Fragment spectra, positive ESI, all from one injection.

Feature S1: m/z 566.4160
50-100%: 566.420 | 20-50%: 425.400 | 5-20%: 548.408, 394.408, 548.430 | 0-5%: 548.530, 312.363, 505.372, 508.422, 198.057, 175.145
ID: [M+H]+ of LPE 24:0, C29H60NO7P (rule-based lipid annotation). Eluted at 5.3 min.
Fragment ions: 312.363 = C21H46N+; 425.400 = C27H53O3+; 548.408 = C29H59NO6P+ (H2O lost); 566.420 = C29H61NO7P+ (precursor)

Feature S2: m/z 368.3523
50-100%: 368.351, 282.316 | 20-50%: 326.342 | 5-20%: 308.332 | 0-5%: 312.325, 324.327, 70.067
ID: Ion formula C23H46NO2+; adduct and structure open. Eluted at 5.6 min.
Fragment ions: 282.316 = C19H40N+ (C4H6O2 lost); 308.332 = C21H42N+ (C2H4O2 lost); 326.342 = C21H44NO+ (C2H2O lost); 368.351 = C23H46NO2+ (precursor)

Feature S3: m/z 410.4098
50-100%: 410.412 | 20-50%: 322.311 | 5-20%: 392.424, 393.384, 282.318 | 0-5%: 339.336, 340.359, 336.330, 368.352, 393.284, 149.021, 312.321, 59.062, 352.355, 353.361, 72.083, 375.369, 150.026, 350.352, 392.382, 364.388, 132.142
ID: C25H52N3O+; most likely C25H51N3O as [M+H]+. No structure assigned. Eluted at 5.3 min.
Fragment ions: 322.311 = C21H40NO+ (C4H12N2 lost); 339.336 = C21H43N2O+ (C4H9N lost); 340.359 = C22H46NO+ (C3H6N2 lost); 393.384 = C25H49N2O+ (NH3 lost); 410.412 = C25H52N3O+ (precursor)

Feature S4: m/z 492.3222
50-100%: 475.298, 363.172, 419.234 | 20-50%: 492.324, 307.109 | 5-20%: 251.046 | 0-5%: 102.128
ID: C28H47NO4P+; most likely C28H43O4P as [M+NH4]+. No structure assigned. Eluted at 5.6 min.
Ranked candidates for C28H43O4P [M+NH4]+: 63% bis(2,4-ditert-butylphenyl) hydrogen phosphate, CC(C)(C)c1ccc(OP(=O)(O)Oc2ccc(C(C)(C)C)cc2C(C)(C)C)c(C(C)(C)C)c1; 37% something else
Fragment ions: 251.046 = C12H12O4P+; 307.109 = C16H20O4P+; 363.172 = C20H28O4P+; 419.234 = C24H36O4P+ (C4H11N lost); 475.298 = C28H44O4P+ (NH3 lost); 492.324 = C28H47NO4P+ (precursor)

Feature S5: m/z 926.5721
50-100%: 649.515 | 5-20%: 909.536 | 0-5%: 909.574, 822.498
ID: Lipid: PI 40:7 (C49H81O13P, [M+NH4]+). Eluted at 5.3 min.

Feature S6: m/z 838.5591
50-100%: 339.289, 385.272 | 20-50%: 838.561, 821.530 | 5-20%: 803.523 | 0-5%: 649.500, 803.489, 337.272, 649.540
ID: Best ion formula, uncertain: C46H81NO10P+. Eluted at 5.1 min.
Fragment ions: 339.289 = C21H39O3+; 803.523 = C46H76O9P+ (H2O + NH3 lost); 821.530 = C46H78O10P+ (NH3 lost); 838.561 = C46H81NO10P+ (precursor)

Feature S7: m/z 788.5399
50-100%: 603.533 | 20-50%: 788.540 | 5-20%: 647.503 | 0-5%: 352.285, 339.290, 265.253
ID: Level 3: PS 36:2 | C42H78NO10P | [M+H]+. Eluted at 5.9 min.
Fragment ions: 603.533 = C39H71O4+; 788.540 = C42H79NO10P+ (precursor)

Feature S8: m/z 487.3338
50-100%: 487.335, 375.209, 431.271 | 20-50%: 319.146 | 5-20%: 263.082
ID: C30H48O3P+; most likely C30H47O3P as [M+H]+. No structure assigned. Class: Benzene and substituted derivatives. Eluted at 5.0 min.
Ranked candidates for C30H47O3P [M+H]+: 8% CCP(=O)(Oc1ccc(C(C)(C)C)cc1C(C)(C)C)Oc1ccc(C(C)(C)C)cc1C(C)(C)C (in silico); 6% bis(2,4-ditert-butyl-6-methylphenyl) hydrogen phosphite, Cc1cc(C(C)(C)C)cc(C(C)(C)C)c1OP(O)Oc1c(C)cc(C(C)(C)C)cc1C(C)(C)C; 4% bis(2,4-ditert-butylphenyl) ethyl phosphite, CCOP(Oc1ccc(C(C)(C)C)cc1C(C)(C)C)Oc1ccc(C(C)(C)C)cc1C(C)(C)C; 4% bis(2,6-ditert-butyl-4-methylphenyl) hydrogen phosphite, Cc1cc(C(C)(C)C)c(OP(O)Oc2c(C(C)(C)C)cc(C)cc2C(C)(C)C)c(C(C)(C)C)c1; 78% something else
Fragment ions: 263.082 = C14H16O3P+; 319.146 = C18H24O3P+; 375.209 = C22H32O3P+; 431.271 = C26H40O3P+ (C4H8 lost); 487.335 = C30H48O3P+ (precursor)

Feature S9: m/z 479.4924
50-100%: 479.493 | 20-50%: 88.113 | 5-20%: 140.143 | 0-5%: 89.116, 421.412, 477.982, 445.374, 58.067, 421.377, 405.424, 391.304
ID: Unassigned. Eluted at 5.3 min.

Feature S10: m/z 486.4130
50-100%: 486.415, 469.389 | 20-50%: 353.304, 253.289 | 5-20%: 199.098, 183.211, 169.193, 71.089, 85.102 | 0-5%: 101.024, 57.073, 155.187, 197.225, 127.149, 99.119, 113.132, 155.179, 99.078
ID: C28H56NO5+; most likely C28H52O5 as [M+NH4]+. No structure assigned. Eluted at 5.8 min.
Fragment ions: 85.102 = C6H13+; 101.024 = C4H5O3+; 183.211 = C13H27+; 253.289 = C18H37+; 353.304 = C22H41O3+; 469.389 = C28H53O5+ (NH3 lost); 486.415 = C28H56NO5+ (precursor)

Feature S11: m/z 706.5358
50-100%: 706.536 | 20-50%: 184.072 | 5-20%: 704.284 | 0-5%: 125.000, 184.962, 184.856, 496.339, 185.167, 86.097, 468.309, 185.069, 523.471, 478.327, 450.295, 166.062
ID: PC 30:0, C38H76NO8P, [M+H]+; phosphatidylcholine by its class-specific fragments. Eluted at 5.9 min.
Fragment ions: 125.000 = C2H6O4P+; 184.072 = C5H15NO4P+; 468.309 = C22H47NO7P+; 496.339 = C24H51NO7P+; 706.536 = C38H77NO8P+ (precursor)

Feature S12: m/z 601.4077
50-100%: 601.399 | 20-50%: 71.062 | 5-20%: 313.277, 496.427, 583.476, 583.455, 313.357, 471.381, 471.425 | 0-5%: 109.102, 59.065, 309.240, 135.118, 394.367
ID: No annotation. Eluted at 5.7 min.

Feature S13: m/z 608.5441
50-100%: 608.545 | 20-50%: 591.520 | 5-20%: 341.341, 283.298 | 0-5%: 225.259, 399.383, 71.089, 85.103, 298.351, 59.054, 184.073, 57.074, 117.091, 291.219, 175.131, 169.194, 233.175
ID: C34H74NO7+; most likely C34H70O7 as [M+NH4]+. No structure assigned. Class: Organooxygen compounds. Eluted at 5.8 min.
Ranked candidates for C34H70O7 [M+NH4]+: 21% CCCCCCCCCCCCCCCCOCC(C)OCC(C)OCC(C)OCC(C)OCC(C)OCC(C)O (in silico); 79% something else
Fragment ions: 283.298 = C19H39O+; 591.520 = C34H71O7+ (NH3 lost); 608.545 = C34H74NO7+ (precursor)

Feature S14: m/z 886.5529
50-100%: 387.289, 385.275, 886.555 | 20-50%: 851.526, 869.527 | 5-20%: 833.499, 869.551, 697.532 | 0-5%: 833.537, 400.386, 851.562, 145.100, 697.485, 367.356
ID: C50H81NO10P+; most likely C50H77O10P as [M+NH4]+. No structure assigned. Eluted at 5.0 min.
Fragment ions: 385.275 = C25H37O3+; 387.289 = C25H39O3+; 697.532 = C44H74O4P+; 869.527 = C50H78O10P+ (NH3 lost); 886.555 = C50H81NO10P+ (precursor)

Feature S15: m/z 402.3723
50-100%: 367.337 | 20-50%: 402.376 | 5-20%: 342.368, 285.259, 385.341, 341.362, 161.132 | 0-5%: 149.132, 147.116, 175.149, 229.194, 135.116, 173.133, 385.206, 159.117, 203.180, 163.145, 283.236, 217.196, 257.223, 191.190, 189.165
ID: Ion formula C27H48NO+; adduct and structure open. Eluted at 5.3 min.
Fragment ions: 161.132 = C12H17+; 285.259 = C21H33+; 367.337 = C27H43+ (H2O + NH3 lost); 402.376 = C27H48NO+ (precursor)

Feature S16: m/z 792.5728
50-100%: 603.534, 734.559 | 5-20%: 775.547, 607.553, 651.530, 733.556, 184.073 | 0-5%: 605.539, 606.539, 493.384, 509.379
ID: Lipid: PG 36:2 (C42H79O10P, [M+NH4]+). Sum composition; the individual chains are not resolved. Eluted at 6.0 min.
Fragment ions: 603.534 = C39H71O4+; 651.530 = C36H76O7P+; 775.547 = C42H80O10P+ (NH3 lost)

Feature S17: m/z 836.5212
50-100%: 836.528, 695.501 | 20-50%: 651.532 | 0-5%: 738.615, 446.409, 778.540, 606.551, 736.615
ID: phosphatidylethanolamine; PE 44:12; C49H74NO8P; [M+H]+. Eluted at 5.7 min.
Fragment ions: 651.532 = C43H71O4+; 836.528 = C49H75NO8P+ (precursor)

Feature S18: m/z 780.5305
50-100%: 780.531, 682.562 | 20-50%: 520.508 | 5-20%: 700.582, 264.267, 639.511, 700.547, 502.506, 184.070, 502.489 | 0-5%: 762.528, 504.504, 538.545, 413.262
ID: Ion formula C40H78NO11S+; adduct and structure open. Eluted at 5.0 min.
Fragment ions: 264.267 = C18H34N+; 520.508 = C34H66NO2+; 682.562 = C40H76NO7+ (H2O4S lost); 780.531 = C40H78NO11S+ (precursor)

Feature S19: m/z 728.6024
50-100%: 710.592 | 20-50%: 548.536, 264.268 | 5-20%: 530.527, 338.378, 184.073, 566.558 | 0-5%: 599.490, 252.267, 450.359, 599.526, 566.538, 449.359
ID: C42H82NO8+; most likely C42H81NO8 as [M+H]+. No structure assigned. Eluted at 5.7 min.
Fragment ions: 252.267 = C17H34N+; 264.268 = C18H34N+; 338.378 = C23H48N+; 530.527 = C36H68NO+; 548.536 = C36H70NO2+; 599.490 = C35H67O7+; 710.592 = C42H80NO7+ (H2O lost)

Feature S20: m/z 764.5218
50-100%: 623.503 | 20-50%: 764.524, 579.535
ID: PE 38:6, C43H74NO8P, [M+H]+; phosphatidylethanolamine by its class-specific fragments. Eluted at 6.3 min.
Fragment ions: 579.535 = C37H71O4+; 623.503 = C41H67O4+; 764.524 = C43H75NO8P+ (precursor)

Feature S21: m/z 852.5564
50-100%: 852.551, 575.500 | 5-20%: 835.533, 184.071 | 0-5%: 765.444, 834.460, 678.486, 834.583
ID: PI 34:2, C43H79O13P, [M+NH4]+; phosphatidylinositol by its class-specific fragments. Eluted at 5.3 min.
Fragment ions: 575.500 = C37H67O4+; 835.533 = C43H80O13P+ (NH3 lost); 852.551 = C43H83NO13P+ (precursor)

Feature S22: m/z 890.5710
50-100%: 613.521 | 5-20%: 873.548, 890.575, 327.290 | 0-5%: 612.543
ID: Ion formula C46H85NO13P+; adduct and structure open. Eluted at 5.6 min.
Fragment ions: 327.290 = C20H39O3+; 873.548 = C46H82O13P+ (NH3 lost); 890.575 = C46H85NO13P+ (precursor)

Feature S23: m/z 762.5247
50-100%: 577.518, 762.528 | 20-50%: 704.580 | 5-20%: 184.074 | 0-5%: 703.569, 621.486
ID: Level 3: PS 34:1 | C40H76NO10P | [M+H]+. Sum composition; the individual chains are not resolved. Eluted at 5.8 min.
Fragment ions: 577.518 = C37H69O4+; 762.528 = C40H77NO10P+ (precursor)

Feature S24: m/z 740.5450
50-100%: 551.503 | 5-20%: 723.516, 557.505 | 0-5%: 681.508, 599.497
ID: Lipid: PG 32:0 (C38H75O10P, [M+NH4]+). Only the total of carbons and double bonds is known. Eluted at 5.7 min.
Fragment ions: 551.503 = C35H67O4+; 557.505 = C34H70O3P+; 723.516 = C38H76O10P+ (NH3 lost)

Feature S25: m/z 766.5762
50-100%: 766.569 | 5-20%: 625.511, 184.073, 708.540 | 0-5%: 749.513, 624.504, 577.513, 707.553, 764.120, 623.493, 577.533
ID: ether phosphatidylcholine; PC O-36:5; C44H80NO7P; [M+H]+. Eluted at 6.1 min.
Fragment ions: 184.073 = C5H15NO4P+; 766.569 = C44H81NO7P+ (precursor)

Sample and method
Organism or sample type: Mus musculus
Time: 24 weeks of age
Treatment: high-fat diet
Strain: C57BL/6
Material: dorsal root ganglia
Dataset: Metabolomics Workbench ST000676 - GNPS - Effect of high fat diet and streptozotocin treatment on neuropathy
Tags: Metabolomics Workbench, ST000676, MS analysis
